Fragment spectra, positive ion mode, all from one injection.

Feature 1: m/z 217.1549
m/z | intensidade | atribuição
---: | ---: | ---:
86.0966 | 100 | C5H12N+
120.0811 | 23 | C8H10N+ (loss of C2H11NO3)
72.0811 | 18 | C4H10N+
87.0999 | 7 | 
125.0235 | 6 | 
70.0655 | 5 | C4H8N+
69.0702 | 5 | C5H9+
175.1192 | 5 | 
74.0603 | 4 | 
116.0709 | 4 | C5H10NO2+
84.0809 | 4 | C5H10N+
104.0708 | 4 | C4H10NO2+
100.0758 | 4 | 
101.0711 | 4 | C4H9N2O+
Interpretation: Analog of H-Leu-Ile-OH (CCC(C)C(NC(=O)C(N)CC(C)C)C(=O)O); mass difference -28.0313, -C2H4. (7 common, 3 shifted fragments) Formula C10H20N2O3, [M+H]+. The link is tentative. RT 63 s.

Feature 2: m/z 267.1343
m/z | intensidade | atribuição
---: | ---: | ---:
74.0604 | 100 | C3H8NO+
166.0866 | 57 | C9H12NO2+
267.1331 | 50 | C13H19N2O4+ (precursor)
120.0812 | 44 | C8H10N+
72.0812 | 17 | C4H10N+
84.0810 | 17 | C5H10N+
251.1757 | 16 | 
221.1289 | 14 | C12H17N2O2+ (loss of CH2O2)
70.0655 | 11 | C4H8N+
249.1239 | 10 | C13H17N2O3+ (loss of H2O)
96.0444 | 9 | C5H6NO+
250.1072 | 9 | 
56.0500 | 8 | C3H6N+
167.0903 | 8 | 
Interpretation: Formula C13H18N2O4, ion [M+H]+. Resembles H-Thr-Phe-OH (CC(O)C(N)C(=O)NC(Cc1ccccc1)C(=O)O) but not peak for peak; possibly an isomer. RT 63 s.

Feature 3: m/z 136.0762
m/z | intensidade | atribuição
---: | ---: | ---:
91.0543 | 100 | C7H7+ (loss of CH3NO)
136.0761 | 45 | C8H10NO+ (precursor)
95.0605 | 33 | 
96.0446 | 11 | C5H6NO+ (loss of C3H4)
128.9511 | 9 | 
92.0577 | 9 | 
81.0702 | 9 | C6H9+ (loss of C2HNO)
120.0447 | 6 | C7H6NO+ (loss of CH4)
109.0650 | 6 | C7H9O+ (loss of HCN)
55.9349 | 6 | 
67.0546 | 5 | C5H7+ (loss of C3H3NO)
108.0809 | 4 | C7H10N+ (loss of CO)
110.0602 | 4 | C6H8NO+ (loss of C2H2)
109.0763 | 4 | 
Interpretation: The ion is C8H10NO+. Estimated probability 1.00. RT 64 s.

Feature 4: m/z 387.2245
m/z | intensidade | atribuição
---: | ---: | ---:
70.0655 | 100 | C4H8N+
171.1131 | 50 | C8H15N2O2+
169.0975 | 45 | C8H13N2O2+
199.1085 | 42 | C9H15N2O3+
387.2240 | 33 | C17H31N4O6+ (precursor)
286.1764 | 33 | C13H24N3O4+
189.1239 | 25 | C8H17N2O3+
186.0880 | 24 | C7H12N3O3+
270.1452 | 24 | C12H20N3O4+
141.1028 | 22 | C7H13N2O+
86.0965 | 15 | C5H12N+
74.0604 | 15 | C3H8NO+
118.0866 | 13 | C5H12NO2+
132.1024 | 11 | C6H14NO2+
Interpretation: Likely formula C17H30N4O6 ([M+H]+, ion C17H31N4O6+). Estimated probability 0.96. RT 66 s.
Structure candidates for C17H30N4O6 [M+H]+, most likely first: CC(NC(=O)C1CCCN1C(=O)C(N)C(C)O)C(=O)NC(C(=O)O)C(C)C (in silico) (20%); other (80%)

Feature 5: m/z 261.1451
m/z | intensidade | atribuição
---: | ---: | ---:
86.0966 | 100 | C5H12N+
132.1024 | 63 | C6H14NO2+
84.0446 | 28 | C4H6NO+
145.0974 | 23 | 
261.1450 | 14 | C11H21N2O5+ (precursor)
128.0710 | 14 | 
130.0504 | 14 | C5H8NO3+
244.1181 | 13 | C11H18NO5+ (loss of NH3)
198.1132 | 11 | C10H16NO3+ (loss of CH5NO2)
243.1706 | 8 | 
100.0759 | 5 | 
82.0654 | 5 | 
84.0810 | 5 | 
142.0503 | 5 | C6H8NO3+
Interpretation: [M+H]+ of C11H20N2O5. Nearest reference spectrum gamma-Glutamylleucine, CC(C)CC(N=C(O)CCC(N)C(=O)O)C(=O)O; the fit is partial, so an isomer is as likely. RT 67 s.

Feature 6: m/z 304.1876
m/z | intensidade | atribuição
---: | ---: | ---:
173.0924 | 100 | C7H13N2O3+
100.0759 | 96 | C5H10NO+
86.0965 | 92 | C5H12N+
105.0701 | 87 | C8H9+
145.0976 | 83 | C6H13N2O2+
72.0811 | 52 | C4H10N+
74.0604 | 46 | C3H8NO+
113.0711 | 43 | C5H9N2O+
132.1023 | 43 | C6H14NO2+
275.1145 | 41 | 
70.0655 | 40 | C4H8N+
127.0870 | 35 | C6H11N2O+
84.0810 | 35 | C5H10N+
116.0709 | 34 | C5H10NO2+
Interpretation: Likely formula C13H25N3O5 ([M+H]+, ion C13H26N3O5+). Estimated probability 0.92. RT 67 s.

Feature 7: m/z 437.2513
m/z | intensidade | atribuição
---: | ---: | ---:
209.1038 | 100 | C9H13N4O2+
322.1876 | 50 | C15H24N5O3+
192.0772 | 28 | C9H10N3O2+
181.1088 | 16 | C8H13N4O+
110.0715 | 15 | C5H8N3+
166.0614 | 12 | C7H8N3O2+
210.1077 | 10 | 
116.0708 | 9 | C5H10NO2+
136.0874 | 9 | C7H10N3+
323.1909 | 8 | 
229.1548 | 7 | C11H21N2O3+
304.1768 | 6 | C15H22N5O2+
86.0966 | 5 | C5H12N+
223.1556 | 4 | 
Interpretation: Likely formula C20H32N6O5 ([M+H]+, ion C20H33N6O5+). Estimated probability 1.00. RT 69 s.
Structure candidates for C20H32N6O5 [M+H]+, most likely first: CC(C)CC(NC(=O)C(Cc1cnc[nH]1)NC(=O)C(C)N)C(=O)N1CCCC1C(=O)O (in silico) (7%); CCC(C)C(NC(=O)C(Cc1cnc[nH]1)NC(=O)C(C)N)C(=O)N1CCCC1C(=O)O (in silico) (5%); other (88%)

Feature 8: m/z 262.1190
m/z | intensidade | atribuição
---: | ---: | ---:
245.0923 | 100 | C13H13N2O3+ (loss of NH3)
159.0919 | 73 | C10H11N2+
144.0812 | 72 | C10H10N+
170.0603 | 31 | C11H8NO+ (loss of C2H8N2O2)
86.0966 | 28 | 
132.0812 | 25 | C9H10N+
203.0820 | 16 | C11H11N2O2+ (loss of C2H5NO)
246.0959 | 16 | 
130.0656 | 14 | C9H8N+
160.0951 | 9 | 
145.0846 | 8 | 
74.0239 | 5 | C2H4NO2+
150.0587 | 5 | 
244.0972 | 5 | 
Interpretation: Tentative: Trp-gly (C13H15N3O3, [M+H]+), NC(Cc1c[nH]c2ccccc12)C(=O)NCC(=O)O, or a close isomer. RT 70 s.

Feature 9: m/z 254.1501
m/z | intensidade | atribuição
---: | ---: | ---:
110.0715 | 100 | C5H8N3+
156.0770 | 83 | C6H10N3O2+ (loss of C6H10O)
254.1496 | 30 | C12H20N3O3+ (precursor)
210.1129 | 26 | 
62.0605 | 24 | 
130.0503 | 20 | 
208.1448 | 14 | C11H18N3O+ (loss of CH2O2)
70.0655 | 13 | C4H8N+
107.0492 | 10 | C7H7O+
126.0377 | 6 | 
84.0811 | 5 | C5H10N+
164.0708 | 5 | 
111.0749 | 4 | 
194.0816 | 4 | C10H12NO3+ (loss of C2H8N2)
Interpretation: [M+H]+ of C12H19N3O3; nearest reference CCCCCC(=O)NC(Cc1c[nH]cn1)C(=O)O, or a close isomer. The isomer His-C6:0 (CCCCCC(=O)NC(Cc1ncc[nH]1)C(=O)O) fits about as well. RT 75 s.

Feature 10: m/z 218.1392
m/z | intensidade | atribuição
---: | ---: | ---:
86.0966 | 100 | C5H12N+
70.0655 | 91 | C4H8N+
209.1036 | 47 | 
172.1336 | 37 | C9H18NO2+ (loss of CH2O2)
154.1229 | 33 | C9H16NO+ (loss of CH2O2 + H2O)
116.0708 | 33 | C5H10NO2+
110.0716 | 21 | 
72.0811 | 21 | C4H10N+
192.0772 | 16 | 
120.0812 | 14 | C8H10N+ (loss of C2H10O4)
201.1030 | 14 | 
181.1087 | 12 | 
195.0451 | 12 | 
113.9639 | 11 | 
Interpretation: The ion is C10H20NO4+. Estimated probability 0.98. RT 75 s.

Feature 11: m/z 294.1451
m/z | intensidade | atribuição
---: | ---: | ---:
120.0811 | 100 | C8H10N+
166.0865 | 99 | C9H12NO2+
101.0711 | 71 | C4H9N2O+
129.0661 | 24 | C5H9N2O2+
86.0966 | 18 | C5H12N+
167.0898 | 9 | 
121.0844 | 8 | 
102.0744 | 3 | 
182.0817 | 3 | 
237.1232 | 2 | 
131.0494 | 2 | 
70.0654 | 2 | 
136.0761 | 2 | 
114.0553 | 2 | 
Interpretation: Likely formula C14H19N3O4 ([M+H]+, ion C14H20N3O4+). Estimated probability 1.00. RT 78 s.

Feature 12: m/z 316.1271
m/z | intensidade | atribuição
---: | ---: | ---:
86.0966 | 100 | C5H12N+
316.1279 | 65 | C14H19N3NaO4+ (precursor)
169.0587 | 61 | C5H10N2NaO3+
70.0655 | 42 | C4H8N+
72.0812 | 32 | C4H10N+
199.1813 | 32 | 
84.0811 | 20 | C5H10N+
188.0688 | 17 | C9H11NNaO2+
129.1026 | 14 | C6H13N2O+
116.0709 | 11 | C5H10NO2+
187.1237 | 11 | C12H15N2+
227.1759 | 10 | 
110.0716 | 10 | C5H8N3+
173.1290 | 10 | C8H17N2O2+
Interpretation: Likely formula C14H19N3O4 ([M+Na]+, ion C14H19N3NaO4+). This ion alone may not settle the call. Estimated probability 0.93. RT 79 s.

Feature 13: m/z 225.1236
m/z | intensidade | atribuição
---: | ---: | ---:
161.1075 | 100 | C10H13N2+ (loss of CH2O2 + H2O)
134.0968 | 89 | C9H12N+ (loss of C2H5NO3)
100.1122 | 40 | C6H14N+
136.0761 | 28 | C8H10NO+ (loss of C3H7NO2)
184.0060 | 27 | 
225.1231 | 26 | C11H17N2O3+ (precursor)
197.1288 | 20 | C10H17N2O2+ (loss of CO)
202.0169 | 19 | 
113.9640 | 19 | 
180.1023 | 17 | C10H14NO2+ (loss of CH3NO)
84.0810 | 16 | C5H10N+
165.0551 | 15 | C9H9O3+ (loss of C2H8N2)
179.1185 | 15 | C10H15N2O+ (loss of CH2O2)
208.0972 | 13 | C11H14NO3+ (loss of NH3)
Interpretation: The ion is C11H17N2O3+. Estimated probability 0.98. RT 80 s.

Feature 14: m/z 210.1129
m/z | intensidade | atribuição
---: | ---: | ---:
62.0605 | 100 | C2H8NO+
107.0493 | 84 | C7H7O+
210.1129 | 67 | C11H16NO3+ (precursor)
96.0445 | 41 | C5H6NO+
122.0968 | 20 | C8H12N+ (loss of C3H4O3)
72.0811 | 18 | C4H10N+
193.0865 | 10 | C11H13O3+ (loss of NH3)
154.0614 | 9 | 
87.0442 | 8 | C4H7O2+
152.0343 | 7 | C7H6NO3+ (loss of C4H10)
108.0526 | 6 | 
194.0820 | 6 | C10H12NO3+ (loss of CH4)
167.1181 | 6 | 
149.0600 | 6 | C9H9O2+ (loss of C2H7NO)
Interpretation: Likely formula C11H15NO3 ([M+H]+, ion C11H16NO3+). Estimated probability 0.93. RT 81 s.
Structure candidates for C11H15NO3 [M+H]+, most likely first: N-(2-hydroxyethyl)-3-(4-hydroxyphenyl)propanamide, O=C(CCc1ccc(O)cc1)NCCO (17%); NCCOC(=O)CCc1ccccc1O (11%); NCCOC(=O)CCc1ccc(O)cc1 (in silico) (9%); other (63%)

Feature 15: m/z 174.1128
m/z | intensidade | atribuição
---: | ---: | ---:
90.0550 | 100 | C3H8NO2+ (loss of C5H8O)
85.0650 | 36 | C5H9O+ (loss of C3H7NO2)
57.0704 | 32 | C4H9+
156.1021 | 26 | C8H14NO2+ (loss of H2O)
72.0447 | 11 | C3H6NO+
114.0916 | 8 | C6H12NO+ (loss of C2H4O2)
174.1128 | 4 | C8H16NO3+ (precursor)
91.0584 | 4 | 
146.0605 | 4 | 
125.0029 | 3 | 
157.1054 | 3 | 
86.0682 | 2 | 
106.9921 | 2 | 
156.1386 | 2 | 
Interpretation: Likely formula C8H15NO3 ([M+H]+, ion C8H16NO3+). Class: Carboxylic acids and derivatives. Estimated probability 0.99. RT 84 s.
Structure candidates for C8H15NO3 [M+H]+, most likely first: isovalerylalanine, CC(C)CC(=O)NC(C)C(=O)O (12%); 2-(pentanoylamino)propanoic acid, CCCCC(=O)NC(C)C(=O)O (in silico) (3%); other (85%)

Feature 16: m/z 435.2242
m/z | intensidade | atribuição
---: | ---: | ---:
187.1083 | 100 | C8H15N2O3+
70.0655 | 50 | C4H8N+
209.1038 | 15 | C9H13N4O2+
322.1876 | 10 | 
176.1074 | 10 | C11H14NO+
188.1116 | 8 | 
120.0811 | 7 | C8H10N+
221.1289 | 6 | C12H17N2O2+
192.0773 | 4 | 
110.0715 | 4 | 
116.0710 | 3 | 
181.1087 | 3 | 
86.0966 | 3 | 
229.1546 | 2 | 
Interpretation: Likely formula C21H30N4O6 ([M+H]+, ion C21H31N4O6+). Estimated probability 0.95. RT 84 s.
Structure candidates for C21H30N4O6 [M+H]+, most likely first: CC(NC(=O)C1CCCN1C(=O)C(Cc1ccccc1)NC(=O)C(N)C(C)O)C(=O)O (in silico) (11%); CC(NC(=O)C1CCCN1C(=O)C(NC(=O)C(N)Cc1ccccc1)C(C)O)C(=O)O (in silico) (5%); other (84%)

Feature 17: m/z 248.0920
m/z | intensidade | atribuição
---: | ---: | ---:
202.0868 | 100 | C12H12NO2+ (loss of CH2O2)
248.0921 | 26 | C13H14NO4+ (precursor)
224.9269 | 23 | 
165.0550 | 19 | C9H9O3+ (loss of C4H5NO)
121.0764 | 17 | 
123.0444 | 16 | C7H7O2+
203.0905 | 15 | 
86.0965 | 15 | 
81.0338 | 15 | C5H5O+
147.0445 | 14 | C9H7O2+
232.0970 | 10 | 
158.0968 | 10 | C11H12N+ (loss of C2H2O4)
70.0654 | 10 | C4H8N+
84.0809 | 9 | C5H10N+
Interpretation: Likely formula C13H13NO4 ([M+H]+, ion C13H14NO4+). Estimated probability 0.89. RT 85 s.
Structure candidates for C13H13NO4 [M+H]+, most likely first: 2-(but-2-ynoylamino)-3-(4-hydroxyphenyl)propanoic acid, CC#CC(=O)NC(Cc1ccc(O)cc1)C(=O)O (40%); other (60%)

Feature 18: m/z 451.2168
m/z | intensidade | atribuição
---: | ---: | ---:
237.1211 | 100 | C10H18N2NaO3+
451.2180 | 29 | C19H32N4NaO7+ (precursor)
111.0444 | 29 | C6H7O2+
138.0532 | 19 | C5H9NNaO2+
140.0688 | 13 | C5H11NNaO2+
352.1478 | 13 | C14H23N3NaO6+ (loss of C5H9NO)
70.0655 | 12 | C4H8N+
110.0716 | 9 | C5H8N3+
86.0967 | 8 | C5H12N+
91.8897 | 8 | 
84.0809 | 8 | C5H10N+
238.1248 | 8 | 
120.0811 | 8 | C8H10N+
447.0259 | 7 | 
Interpretation: Likely formula C19H32N4O7 ([M+Na]+, ion C19H32N4NaO7+). This ion alone may not settle the call. Estimated probability 0.93. RT 85 s.

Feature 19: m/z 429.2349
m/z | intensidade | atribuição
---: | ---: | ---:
215.1393 | 100 | C10H19N2O3+
70.0655 | 64 | C4H8N+
72.0811 | 13 | C4H10N+
216.1429 | 12 | 
169.0975 | 4 | C8H13N2O2+
187.1083 | 4 | 
215.1037 | 4 | 
71.0689 | 3 | 
169.1339 | 3 | 
185.0926 | 2 | 
330.1663 | 2 | 
213.0874 | 1 | 
Interpretation: Likely formula C19H32N4O7 ([M+H]+, ion C19H33N4O7+). Class: Polypeptides. Estimated probability 1.00. RT 86 s.
Structure candidates for C19H32N4O7 [M+H]+, most likely first: CC(C)C(N)C(=O)NC(CC(=O)O)C(=O)N1CCCC1C(=O)NC(C(=O)O)C(C)C (in silico) (22%); other (78%)

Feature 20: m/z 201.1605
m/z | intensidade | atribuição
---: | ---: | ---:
131.1183 | 100 | C6H15N2O+ (loss of C4H6O)
114.0916 | 97 | C6H12NO+ (loss of C4H9NO)
142.1230 | 27 | C8H16NO+ (loss of C2H5NO)
72.0811 | 20 | C4H10N+
201.1604 | 20 | C10H21N2O2+ (precursor)
159.1495 | 11 | C8H19N2O+ (loss of C2H2O)
115.0949 | 6 | 
132.1216 | 6 | 
113.1076 | 6 | C6H13N2+ (loss of C4H8O2)
71.0495 | 4 | 
131.9747 | 4 | 
143.1265 | 3 | 
86.0965 | 2 | 
139.0394 | 2 | 
Interpretation: Likely formula C10H20N2O2 ([M+H]+, ion C10H21N2O2+). Estimated probability 0.98. RT 86 s.

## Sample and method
Organism: Homo sapiens
Instrument: Q Exactive
Preparation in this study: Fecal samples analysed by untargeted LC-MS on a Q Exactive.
Clinical group: inflammatory bowel disease
Material: feces
Study: IBD Stool Samples Metabolomics
